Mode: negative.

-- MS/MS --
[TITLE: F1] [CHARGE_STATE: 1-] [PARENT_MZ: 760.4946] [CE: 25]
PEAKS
(140.0107 12) <C2H7NO4P->
(191.1144 5)
(196.0366 12) <C9H8O5-•>
(253.2162 31) <C16H29O2->
(255.2331 100) <C16H31O2->
(281.2268 21) <C21H29->
(282.2509 9)
(283.2436 24) <C21H31->
(301.2042 6)
(301.2374 11) <C17H33O4->
(325.2184 28)
(327.2331 68) <C22H31O2->
(328.2354 7)
(450.2634 10)
(452.2780 65) <C21H43NO7P->
(524.2797 11)
(690.9539 7)
(760.4907 51) <C43H71NO8P- precursor>
Call: PE 16:1_22:6, C43H72NO8P, [M-H]-; phosphatidylethanolamine by its class-specific fragments. It comes off at 8.3 min.

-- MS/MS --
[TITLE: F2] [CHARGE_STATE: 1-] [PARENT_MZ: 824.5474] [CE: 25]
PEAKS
(141.1098 10)
(144.8928 8)
(224.0724 8) <C14H10NO2->
(253.2165 11) <C16H29O2->
(255.2330 60) <C16H31O2->
(279.2336 22) <C18H31O2->
(281.2505 10)
(301.2163 46) <C20H29O2->
(303.2336 53) <C20H31O2->
(480.3086 100) <C23H47NO7P->
(648.2677 9)
(704.7437 9)
(764.5239 62) <C43H75NO8P- loss of C2H4O2>
(824.5489 18) <C45H79NO10P- precursor>
Call: Fragments are those of a phosphatidylcholine. Mass fits PC 16:0_20:5, C44H78NO8P, as [M+HCOO]-. It comes off at 8.3 min.

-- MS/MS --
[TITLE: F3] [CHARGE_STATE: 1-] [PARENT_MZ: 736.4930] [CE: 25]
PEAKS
(140.0106 6)
(255.2328 57) <C16H31O2->
(257.2274 18) <C19H29->
(301.2172 100) <C20H29O2->
(303.2325 13) <C20H31O2->
(452.2781 13) <C21H43NO7P->
(736.4933 39) <C41H71NO8P- precursor>
Call: phosphatidylethanolamine; PE 16:0_20:5; C41H72NO8P; [M-H]-. It comes off at 8.3 min.

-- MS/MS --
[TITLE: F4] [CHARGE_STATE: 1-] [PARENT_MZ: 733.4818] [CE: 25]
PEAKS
(152.9950 9) <C3H6O5P->
(167.0106 6) <C4H8O5P->
(168.0420 4)
(229.1971 5)
(241.2168 11) <C15H29O2->
(255.2328 87) <C16H31O2->
(267.2330 31) <C17H31O2->
(281.2486 40) <C18H33O2->
(283.2426 40) <C21H31->
(301.2260 15)
(327.2328 100) <C22H31O2->
(388.7271 4)
(423.2513 22) <C20H40O7P->
(673.5261 7)
(731.1917 4)
Call: [M-H]- of C42H71O8P: CCC=CCC=CCC=CCC=CCC=CCC=CCCC(=O)OC(COC(=O)CCCCCCCCCCCCCCC)COP(=O)(O)OC, or an isomer much like it. It comes off at 8.3 min.
Structure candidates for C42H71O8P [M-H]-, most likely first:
  CCC=CCC=CCC=CCC=CCC=CCC=CCCC(=O)OC(COC(=O)CCCCCCCCCCCCCCC)COP(=O)(O)OC (0.15)
  CCC=CCC=CCC=CCC=CCC=CCC=CCCC(=O)OC(COC(=O)CCCCCCCCCCCCCC)COP(=O)(O)OCC (0.07)
  CCC=CCC=CCC=CCC=CCC=CCC=CCCC(=O)OCC(COP(=O)(O)OC)OC(=O)CCCCCCCCCCCCCCC (in silico) (0.04)
  CCC=CCC=CCC=CCC=CCC=CCCCC(=O)OC(COC(=O)CCCCCCCC=CCCCCCCCC)COP(=O)(O)OC (0.03)
  other (0.71)

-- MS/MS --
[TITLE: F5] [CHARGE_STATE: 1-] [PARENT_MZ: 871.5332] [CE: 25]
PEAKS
(241.0110 12) <C6H10O8P->
(264.1205 8)
(269.2505 10)
(280.2353 8)
(301.2081 14)
(303.2321 19) <C20H31O2->
(405.2398 13) <C20H38O6P->
(427.9964 7)
(567.2948 10) <C26H48O11P->
(618.3574 8)
(662.8589 8)
(871.5345 100) <C46H80O13P- precursor>
Call: Likely formula C46H81O13P ([M-H]-, ion C46H80O13P-). It comes off at 8.3 min.

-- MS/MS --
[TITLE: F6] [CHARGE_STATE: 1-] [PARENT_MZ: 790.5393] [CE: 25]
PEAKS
(168.0424 7) <C4H11NO4P->
(224.0691 5) <C7H15NO5P->
(229.1959 6) <C17H25->
(255.2327 82) <C16H31O2->
(283.2430 42) <C21H31->
(327.2327 100) <C22H31O2->
(480.3093 18) <C23H47NO7P->
(790.5394 41) <C45H77NO8P- precursor>
Call: Ion formula C45H77NO8P-; adduct and structure open. Likely class: Glycerophospholipids. It comes off at 8.3 min.

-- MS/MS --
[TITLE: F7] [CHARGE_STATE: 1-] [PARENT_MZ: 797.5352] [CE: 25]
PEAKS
(100.8809 7)
(135.0167 5)
(152.9950 8) <C3H6O5P->
(165.2050 6)
(279.2332 37) <C18H31O2->
(281.2484 17) <C18H33O2->
(283.2659 8)
(301.2078 12)
(301.2448 10)
(303.2332 14) <C20H31O2->
(305.2488 19) <C20H33O2->
(307.2634 66) <C20H35O2->
(513.3746 7)
(575.1651 6)
(728.3081 7)
(797.5354 100) <C44H78O10P- precursor>
Call: PG 38:4, C44H79O10P, [M-H]-; phosphatidylglycerol (or its isomer BMP) by its class-specific fragments. It comes off at 8.3 min.

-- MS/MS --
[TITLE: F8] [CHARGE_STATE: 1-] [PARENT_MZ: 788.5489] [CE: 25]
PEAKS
(241.2171 25) <C15H29O2->
(255.2328 6) <C16H31O2->
(265.2173 17) <C17H29O2->
(279.2329 100) <C18H31O2->
(329.2487 27) <C22H33O2->
(466.2940 5) <C22H45NO7P->
(728.5243 55) <C40H75NO8P- loss of C2H4O2>
Call: Likely formula C41H78NO8P ([M+HCOO]-, ion C42H79NO10P-). It comes off at 8.3 min.

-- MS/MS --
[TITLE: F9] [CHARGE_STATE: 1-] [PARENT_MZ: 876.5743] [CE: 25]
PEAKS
(168.0417 6)
(229.1956 6) <C17H25->
(279.2329 11) <C18H31O2->
(281.2484 86) <C18H33O2->
(283.2431 36) <C21H31->
(285.2585 4) <C21H33->
(301.2125 9)
(327.2328 88) <C22H31O2->
(327.2771 4)
(329.2481 18) <C22H33O2->
(506.3253 15) <C25H49NO7P->
(816.5551 100) <C47H79NO8P- loss of C2H4O2>
Call: Fragments are those of a phosphatidylcholine. Mass fits PC 18:1_22:6, C48H82NO8P, as [M+HCOO]-. Chain lengths come from the fragments; sn-positions and double-bond positions are open. It comes off at 8.3 min.

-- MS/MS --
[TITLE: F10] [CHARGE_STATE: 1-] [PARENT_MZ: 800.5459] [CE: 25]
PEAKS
(255.2327 34) <C16H31O2->
(277.2171 100) <C18H29O2->
(279.2324 8) <C18H31O2->
(480.3092 8) <C23H47NO7P->
(740.5242 58) <C41H75NO8P- loss of C2H4O2>
(800.5484 5) <C43H79NO10P- precursor>
Call: PC 16:0_18:3, C42H78NO8P, [M+HCOO]-; phosphatidylcholine by its class-specific fragments. It comes off at 8.3 min.

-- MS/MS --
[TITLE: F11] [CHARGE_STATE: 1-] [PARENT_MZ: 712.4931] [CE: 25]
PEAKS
(253.2171 19) <C16H29O2->
(255.2328 37) <C16H31O2->
(277.2172 100) <C18H29O2->
(279.2328 48) <C18H31O2->
(452.2777 5) <C21H43NO7P->
(712.4931 39) <C39H71NO8P- precursor>
Call: Level 3: PE 34:3 | C39H72NO8P | [M-H]-. It comes off at 8.3 min.

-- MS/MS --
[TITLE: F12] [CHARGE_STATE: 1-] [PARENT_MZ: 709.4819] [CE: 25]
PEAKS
(110.9839 4)
(255.2326 43) <C16H31O2->
(259.2411 5)
(303.2329 100) <C20H31O2->
(423.2509 12) <C20H40O7P->
(709.4810 23) <C40H70O8P- precursor>
Call: Likely formula C40H71O8P ([M-H]-, ion C40H70O8P-). It comes off at 8.3 min.
Structure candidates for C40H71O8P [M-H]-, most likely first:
  CCCCCC=CCC=CCC=CCC=CCCCC(=O)OC(COC(=O)CCCCCCCCCCCCCCC)COP(=O)(O)OC (in silico) (0.16)
  CCC=CCC=CCC=CCCCCCCCC(=O)OC(COC(=O)CCCCCCCC=CCCCCCCCC)COP(=O)(O)OC (0.11)
  CCCCCC=CCC=CCC=CCC=CCCCC(=O)OC(COC(=O)CCCCCCCCCCCCCCC)COP(=O)(O)CO (0.04)
  CCCCC=CCCCCCCCC(=O)OCC(COP(=O)(O)OC)OC(=O)CCCCCCCCC=CCC=CCC=CCCCCC (0.04)
  CCC=CCC=CCC=CCC=CCCCCCCC(=O)OC(COC(=O)CCCCCCCCCCCCCC)COP(=O)(O)OCC (0.04)
  other (0.61)

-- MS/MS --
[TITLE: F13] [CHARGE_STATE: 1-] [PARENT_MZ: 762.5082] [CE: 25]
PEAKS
(140.0111 10) <C2H7NO4P->
(196.0377 7) <C5H11NO5P->
(255.2333 9) <C16H31O2->
(257.2273 18) <C19H29->
(259.2427 7) <C19H31->
(279.2329 44) <C18H31O2->
(281.2484 57) <C18H33O2->
(301.2173 100) <C20H29O2->
(303.2328 96) <C20H31O2->
(327.2332 10) <C22H31O2->
(329.2488 7) <C22H33O2->
(476.2768 8) <C23H43NO7P->
(478.2939 13) <C23H45NO7P->
(762.5081 68) <C43H73NO8P- precursor>
Call: phosphatidylethanolamine; PE 38:6; C43H74NO8P; [M-H]-. It comes off at 8.4 min.

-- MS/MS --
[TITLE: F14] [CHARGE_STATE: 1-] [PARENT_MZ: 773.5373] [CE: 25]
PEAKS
(279.2330 12) <C18H31O2->
(281.2484 100) <C18H33O2->
(283.2678 8)
(327.2333 6) <C22H31O2->
(773.5325 48) <C42H78O10P- precursor>
Call: phosphatidylglycerol (or its isomer BMP); PG 18:1_18:1; C42H79O10P; [M-H]-. It comes off at 8.4 min.

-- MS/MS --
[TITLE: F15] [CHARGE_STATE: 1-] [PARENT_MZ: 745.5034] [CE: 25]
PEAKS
(152.9949 8) <C3H6O5P->
(255.2328 33) <C16H31O2->
(279.2329 100) <C18H31O2->
(301.2306 5)
(327.2328 6) <C22H31O2->
(483.2726 5) <C22H44O9P->
(699.4765 4)
(745.5021 70) <C40H74O10P- precursor>
Call: Lipid: PG 16:0_18:2 (C40H75O10P, [M-H]-). It comes off at 8.4 min.

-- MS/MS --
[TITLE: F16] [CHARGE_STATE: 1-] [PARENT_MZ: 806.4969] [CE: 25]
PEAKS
(78.9578 13)
(152.9950 40) <C3H6O5P->
(168.0431 6) <C4H11NO4P->
(196.0384 4) <C5H11NO5P->
(255.2326 88) <C16H31O2->
(279.2331 100) <C18H31O2->
(279.2666 7)
(283.2657 11)
(301.1986 10)
(301.2420 18)
(327.2341 16)
(343.2248 5) <C15H36O6P->
(391.2254 63) <C19H36O6P->
(409.2366 23) <C19H38O7P->
(463.2248 8) <C25H36O6P->
(480.3098 9) <C23H47NO7P->
(585.9064 5)
(719.4674 67)
(738.5043 41)
Call: Fragments are those of a phosphatidylserine. Mass fits PS 16:0_22:6, C44H74NO10P, as [M-H]-. Double-bond positions are not determined. It comes off at 8.4 min.

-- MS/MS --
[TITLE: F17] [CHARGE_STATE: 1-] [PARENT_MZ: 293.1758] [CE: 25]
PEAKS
(193.1584 9)
(220.1451 15)
(221.1544 73) <C14H21O2- loss of C3H4O2>
(236.1052 100) <C13H16O4-•>
(249.1854 8) <C16H25O2- loss of CO2>
(293.1764 33) <C17H25O4- precursor>
Call: Likely formula C17H26O4 ([M-H]-, ion C17H25O4-). It comes off at 8.4 min.
Structure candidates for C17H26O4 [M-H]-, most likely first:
  CC(C)(C)C1=CC(O)(CCC(=O)O)C=C(C(C)(C)C)C1=O (0.36)
  CCOC(=O)C1=CC(O)(C(C)(C)C)C(=O)C(C(C)(C)C)=C1 (0.04)
  (3,5-ditert-butyl-4-hydroxyphenyl) 3-hydroxypropanoate, CC(C)(C)c1cc(OC(=O)CCO)cc(C(C)(C)C)c1O (0.04)
  other (0.56)

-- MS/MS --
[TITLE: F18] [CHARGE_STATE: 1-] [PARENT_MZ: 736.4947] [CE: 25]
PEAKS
(140.0107 6)
(196.0374 5) <C5H11NO5P->
(253.2171 9) <C16H29O2->
(255.2330 64) <C16H31O2->
(257.2271 14) <C19H29->
(301.2168 100) <C20H29O2->
(303.2326 32) <C20H31O2->
(304.2369 5)
(452.2781 14) <C21H43NO7P->
(736.4949 47) <C41H71NO8P- precursor>
Call: PE 16:0_20:5, C41H72NO8P, [M-H]-; phosphatidylethanolamine by its class-specific fragments. It comes off at 8.4 min.

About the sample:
Sample origin: Mus musculus
Mass spectrometer: Thermo Q Exactive Plus Orbitrap
This injection: material: liver; treatment: 24 h fasting, no NAC; method: negative mode, reversed phase C18; genotype: wild type; chromatography: Reversed phase; ACQUITY UPLC CSH C18 (100 x 2.1mm,1.7um)
Study: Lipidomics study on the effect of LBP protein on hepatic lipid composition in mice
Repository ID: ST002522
